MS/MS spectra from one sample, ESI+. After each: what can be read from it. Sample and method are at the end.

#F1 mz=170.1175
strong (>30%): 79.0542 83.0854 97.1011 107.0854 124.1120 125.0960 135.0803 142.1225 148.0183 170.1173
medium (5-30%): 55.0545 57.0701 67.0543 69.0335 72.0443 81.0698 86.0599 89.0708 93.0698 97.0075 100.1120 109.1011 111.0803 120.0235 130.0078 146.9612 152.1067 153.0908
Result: Ion formula C9H16NO2+; adduct and structure open. RT 161 s.
Peak formulas, by exact mass: 55.0545 C4H7+ | 57.0701 C4H9+ | 67.0543 C5H7+ | 69.0335 C4H5O+ | 72.0443 C3H6NO+ (loss of C6H10O) | 79.0542 C6H7+ (loss of C3H9NO2) | 81.0698 C6H9+ (loss of C3H7NO2) | 83.0854 C6H11+ (loss of C3H5NO2) | 86.0599 C4H8NO+ (loss of C5H8O) | 93.0698 C7H9+ (loss of C2H7NO2) | 97.1011 C7H13+ (loss of C2H3NO2) | 100.1120 C6H14N+ (loss of C3H2O2) | 107.0854 C8H11+ (loss of CH5NO2) | 109.1011 C8H13+ (loss of CH3NO2) | 111.0803 C7H11O+ (loss of C2H5NO) | 124.1120 C8H14N+ (loss of CH2O2) | 125.0960 C8H13O+ (loss of CH3NO) | 135.0803 C9H11O+ (loss of H2O + NH3) | 142.1225 C8H16NO+ (loss of CO) | 152.1067 C9H14NO+ (loss of H2O) | 153.0908 C9H13O2+ (loss of NH3) | 170.1173 C9H16NO2+ precursor

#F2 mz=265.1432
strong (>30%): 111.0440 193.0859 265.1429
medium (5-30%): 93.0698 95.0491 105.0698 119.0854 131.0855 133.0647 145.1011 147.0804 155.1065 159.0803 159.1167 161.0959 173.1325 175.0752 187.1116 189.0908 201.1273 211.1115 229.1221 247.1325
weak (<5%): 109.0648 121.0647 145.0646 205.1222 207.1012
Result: Ion formula C15H21O4+; adduct and structure open. RT 164 s.
Peak formulas, by exact mass: 93.0698 C7H9+ | 95.0491 C6H7O+ | 105.0698 C8H9+ | 109.0648 C7H9O+ | 111.0440 C6H7O2+ | 119.0854 C9H11+ | 121.0647 C8H9O+ | 131.0855 C10H11+ | 133.0647 C9H9O+ | 145.0646 C10H9O+ | 145.1011 C11H13+ | 147.0804 C10H11O+ | 155.1065 C9H15O2+ | 159.0803 C11H11O+ | 159.1167 C12H15+ | 161.0959 C11H13O+ | 173.1325 C13H17+ (loss of C2H4O4) | 175.0752 C11H11O2+ (loss of C4H10O2) | 187.1116 C13H15O+ (loss of C2H6O3) | 189.0908 C12H13O2+ (loss of C3H8O2) | 193.0859 C11H13O3+ (loss of C4H8O) | 201.1273 C14H17O+ (loss of CH2O2 + H2O) | 205.1222 C13H17O2+ (loss of C2H4O2) | 207.1012 C12H15O3+ (loss of C3H6O) | 211.1115 C15H15O+ (loss of 3 H2O) | 229.1221 C15H17O2+ (loss of 2 H2O) | 247.1325 C15H19O3+ (loss of H2O) | 265.1429 C15H21O4+ precursor

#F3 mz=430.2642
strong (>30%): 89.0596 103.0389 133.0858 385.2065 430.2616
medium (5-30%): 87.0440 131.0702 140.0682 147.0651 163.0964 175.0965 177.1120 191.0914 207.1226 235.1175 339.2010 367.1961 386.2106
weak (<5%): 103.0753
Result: C18H40NO10+; most likely C18H36O10 as [M+NH4]+. No structure assigned. RT 162 s.
Peak formulas, by exact mass: 87.0440 C4H7O2+ | 89.0596 C4H9O2+ | 103.0389 C4H7O3+ | 103.0753 C5H11O2+ | 131.0702 C6H11O3+ | 133.0858 C6H13O3+ | 147.0651 C6H11O4+ | 163.0964 C7H15O4+ | 175.0965 C8H15O4+ | 177.1120 C8H17O4+ | 191.0914 C8H15O5+ | 207.1226 C9H19O5+ | 235.1175 C10H19O6+ | 339.2010 C15H31O8+ (loss of C3H9NO2) | 367.1961 C16H31O9+ (loss of C2H9NO) | 385.2065 C16H33O10+ (loss of C2H7N) | 430.2616 C18H40NO10+ precursor
Candidates for C18H36O10 [M+NH4]+, with the chance of each: 0.35 CCOC(=O)COCCOCCOCCOCCOCCOCCOCCO | 0.13 COC(=O)CCOCCOCCOCCOCCOCCOCCOCCO | 0.52 other

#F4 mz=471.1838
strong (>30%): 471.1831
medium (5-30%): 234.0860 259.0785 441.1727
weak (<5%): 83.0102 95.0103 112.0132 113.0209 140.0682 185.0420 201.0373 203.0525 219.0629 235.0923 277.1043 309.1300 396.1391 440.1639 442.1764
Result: C20H32NaO11+; most likely C20H32O11 as [M+Na]+. No structure assigned. RT 160 s.
Peak formulas, by exact mass: 83.0102 C2H4NaO2+ | 95.0103 C3H4NaO2+ | 113.0209 C3H6NaO3+ | 185.0420 C6H10NaO5+ | 201.0373 C6H10NaO6+ | 203.0525 C6H12NaO6+ | 219.0629 C10H12NaO4+ | 234.0860 C11H15NaO4+• | 259.0785 C9H16NaO7+ | 277.1043 C13H18NaO5+ | 309.1300 C14H22NaO6+ | 396.1391 C17H25NaO9+• | 440.1639 C19H29NaO10+• | 441.1727 C19H30NaO10+ (loss of CH2O) | 471.1831 C20H32NaO11+ precursor
Candidates for C20H32O11 [M+Na]+, with the chance of each: 0.19 COc1cc(CCCO)cc(OC)c1OC(CO)COC1OC(CO)C(O)C(O)C1O (in silico) | 0.13 COc1cc(OC(CO)COC2OC(CO)C(O)C(O)C2O)c(OC)cc1CCCO | 0.68 other

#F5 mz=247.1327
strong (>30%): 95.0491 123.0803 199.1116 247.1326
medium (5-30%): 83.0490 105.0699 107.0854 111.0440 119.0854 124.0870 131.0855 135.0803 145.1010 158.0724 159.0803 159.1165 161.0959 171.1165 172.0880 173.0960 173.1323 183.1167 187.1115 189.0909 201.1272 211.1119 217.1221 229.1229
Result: Ion formula C15H19O3+; adduct and structure open. RT 165 s.
Peak formulas, by exact mass: 83.0490 C5H7O+ | 95.0491 C6H7O+ | 105.0699 C8H9+ | 107.0854 C8H11+ | 111.0440 C6H7O2+ | 119.0854 C9H11+ | 123.0803 C8H11O+ | 131.0855 C10H11+ | 135.0803 C9H11O+ | 145.1010 C11H13+ | 158.0724 C11H10O+• | 159.0803 C11H11O+ (loss of C4H8O2) | 159.1165 C12H15+ (loss of C3H4O3) | 161.0959 C11H13O+ (loss of C4H6O2) | 171.1165 C13H15+ (loss of C2H4O3) | 172.0880 C12H12O+• | 173.0960 C12H13O+ (loss of C3H6O2) | 173.1323 C13H17+ (loss of C2H2O3) | 183.1167 C14H15+ (loss of CH2O2 + H2O) | 187.1115 C13H15O+ (loss of C2H4O2) | 189.0909 C12H13O2+ (loss of C3H6O) | 199.1116 C14H15O+ (loss of CH4O2) | 201.1272 C14H17O+ (loss of CH2O2) | 211.1119 C15H15O+ (loss of 2 H2O) | 217.1221 C14H17O2+ (loss of CH2O) | 229.1229 C15H17O2+ (loss of H2O) | 247.1326 C15H19O3+ precursor

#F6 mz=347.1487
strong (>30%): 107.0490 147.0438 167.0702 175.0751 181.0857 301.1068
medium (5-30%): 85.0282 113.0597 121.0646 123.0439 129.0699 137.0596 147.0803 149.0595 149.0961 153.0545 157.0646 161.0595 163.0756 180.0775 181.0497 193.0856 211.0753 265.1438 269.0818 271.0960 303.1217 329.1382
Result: Ion formula C19H23O6+; adduct and structure open. RT 166 s.
Peak formulas, by exact mass: 85.0282 C4H5O2+ | 107.0490 C7H7O+ | 113.0597 C6H9O2+ | 121.0646 C8H9O+ | 123.0439 C7H7O2+ | 129.0699 C10H9+ | 137.0596 C8H9O2+ | 147.0438 C9H7O2+ | 147.0803 C10H11O+ | 149.0595 C9H9O2+ | 149.0961 C10H13O+ | 153.0545 C8H9O3+ | 157.0646 C11H9O+ | 161.0595 C10H9O2+ | 163.0756 C10H11O2+ | 167.0702 C9H11O3+ | 175.0751 C11H11O2+ | 180.0775 C10H12O3+• | 181.0497 C9H9O4+ | 181.0857 C10H13O3+ | 193.0856 C11H13O3+ | 211.0753 C14H11O2+ | 265.1438 C15H21O4+ (loss of C4H2O2) | 271.0960 C16H15O4+ (loss of C3H8O2) | 301.1068 C17H17O5+ (loss of C2H6O) | 303.1217 C17H19O5+ (loss of C2H4O) | 329.1382 C19H21O5+ (loss of H2O)

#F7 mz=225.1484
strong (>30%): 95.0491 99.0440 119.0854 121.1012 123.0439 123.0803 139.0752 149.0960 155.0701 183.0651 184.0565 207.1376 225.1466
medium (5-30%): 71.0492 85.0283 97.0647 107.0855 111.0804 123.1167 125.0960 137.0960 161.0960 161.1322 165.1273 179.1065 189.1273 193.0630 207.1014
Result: Ion formula C13H21O3+; adduct and structure open. RT 167 s.
Peak formulas, by exact mass: 71.0492 C4H7O+ | 85.0283 C4H5O2+ | 95.0491 C6H7O+ | 97.0647 C6H9O+ | 99.0440 C5H7O2+ | 107.0855 C8H11+ | 111.0804 C7H11O+ | 119.0854 C9H11+ | 121.1012 C9H13+ | 123.0439 C7H7O2+ | 123.0803 C8H11O+ | 123.1167 C9H15+ | 125.0960 C8H13O+ | 137.0960 C9H13O+ (loss of C4H8O2) | 139.0752 C8H11O2+ (loss of C5H10O) | 149.0960 C10H13O+ (loss of C3H8O2) | 155.0701 C8H11O3+ (loss of C5H10) | 161.0960 C11H13O+ (loss of C2H8O2) | 161.1322 C12H17+ (loss of CH2O2 + H2O) | 165.1273 C11H17O+ (loss of C2H4O2) | 179.1065 C11H15O2+ (loss of C2H6O) | 189.1273 C13H17O+ (loss of 2 H2O) | 207.1376 C13H19O2+ (loss of H2O) | 225.1466 C13H21O3+ precursor

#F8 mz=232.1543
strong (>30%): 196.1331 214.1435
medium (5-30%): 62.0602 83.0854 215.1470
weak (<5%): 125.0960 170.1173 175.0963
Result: Ion formula C11H22NO4+; adduct and structure open. RT 166 s.
Peak formulas, by exact mass: 62.0602 C2H8NO+ | 83.0854 C6H11+ | 125.0960 C8H13O+ | 170.1173 C9H16NO2+ (loss of C2H6O2) | 175.0963 C8H15O4+ (loss of C3H7N) | 196.1331 C11H18NO2+ (loss of 2 H2O) | 214.1435 C11H20NO3+ (loss of H2O)

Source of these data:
Source given for the study: built environment
MS platform: Q Exactive
Setting: research building
Surface location: couch_Rarmrest
Material: leather surface swab
Extract: 50% ethanol
Method: C18 positive ESI Q Exactive Plus
Title: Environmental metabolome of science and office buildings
